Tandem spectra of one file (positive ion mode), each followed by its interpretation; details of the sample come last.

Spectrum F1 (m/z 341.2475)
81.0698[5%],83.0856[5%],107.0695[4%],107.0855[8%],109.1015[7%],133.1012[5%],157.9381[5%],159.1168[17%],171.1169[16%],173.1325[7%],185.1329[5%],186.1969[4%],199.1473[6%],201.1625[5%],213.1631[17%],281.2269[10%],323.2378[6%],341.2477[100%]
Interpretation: Composition C23H33O2+; not identified further. RT = 4.6 min.
Peak formulas, by exact mass: 81.0698: C6H9+; 83.0856: C6H11+; 107.0855: C8H11+; 109.1015: C8H13+; 133.1012: C10H13+; 159.1168: C12H15+; 171.1169: C13H15+; 173.1325: C13H17+; 185.1329: C14H17+; 199.1473: C15H19+; 213.1631: C16H21+; 281.2269: C21H29+ (loss of C2H4O2); 323.2378: C23H31O+ (loss of H2O); 341.2477: C23H33O2+ precursor

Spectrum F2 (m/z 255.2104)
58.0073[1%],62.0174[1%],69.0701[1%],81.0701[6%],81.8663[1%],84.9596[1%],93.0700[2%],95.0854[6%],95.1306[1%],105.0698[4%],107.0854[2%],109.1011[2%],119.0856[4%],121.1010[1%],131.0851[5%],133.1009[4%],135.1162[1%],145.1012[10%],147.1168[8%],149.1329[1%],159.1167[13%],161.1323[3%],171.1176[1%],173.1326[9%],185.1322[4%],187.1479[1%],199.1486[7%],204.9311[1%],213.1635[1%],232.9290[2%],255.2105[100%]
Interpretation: Composition C19H27+; not identified further. Class: Steroids and steroid derivatives. RT = 4.6 min.
Peak formulas, by exact mass: 69.0701: C5H9+; 81.0701: C6H9+; 93.0700: C7H9+; 95.0854: C7H11+; 105.0698: C8H9+; 107.0854: C8H11+; 109.1011: C8H13+; 119.0856: C9H11+; 121.1010: C9H13+; 131.0851: C10H11+; 133.1009: C10H13+; 135.1162: C10H15+; 145.1012: C11H13+; 147.1168: C11H15+; 149.1329: C11H17+; 159.1167: C12H15+ (loss of C7H12); 161.1323: C12H17+ (loss of C7H10); 171.1176: C13H15+ (loss of C6H12); 173.1326: C13H17+ (loss of C6H10); 185.1322: C14H17+ (loss of C5H10); 187.1479: C14H19+ (loss of C5H8); 199.1486: C15H19+ (loss of C4H8); 213.1635: C16H21+ (loss of C3H6); 255.2105: C19H27+ precursor

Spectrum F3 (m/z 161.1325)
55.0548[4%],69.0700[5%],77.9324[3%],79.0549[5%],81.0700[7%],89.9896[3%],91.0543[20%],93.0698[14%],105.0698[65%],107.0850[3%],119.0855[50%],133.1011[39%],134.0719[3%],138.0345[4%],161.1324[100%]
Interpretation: Composition C12H17+; not identified further. RT = 4.6 min.
Peak formulas, by exact mass: 55.0548: C4H7+; 69.0700: C5H9+ (loss of C7H8); 79.0549: C6H7+ (loss of C6H10); 81.0700: C6H9+ (loss of C6H8); 91.0543: C7H7+ (loss of C5H10); 93.0698: C7H9+ (loss of C5H8); 105.0698: C8H9+ (loss of C4H8); 107.0850: C8H11+ (loss of C4H6); 119.0855: C9H11+ (loss of C3H6); 133.1011: C10H13+ (loss of C2H4); 161.1324: C12H17+ precursor

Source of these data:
Organism or sample type: Rattus
Mass spectrometer: Q Exactive
Preparation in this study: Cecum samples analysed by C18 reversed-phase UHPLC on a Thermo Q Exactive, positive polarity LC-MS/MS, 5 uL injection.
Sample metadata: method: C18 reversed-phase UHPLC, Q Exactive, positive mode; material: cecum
Dataset: SEED - Rat Cecum
MassIVE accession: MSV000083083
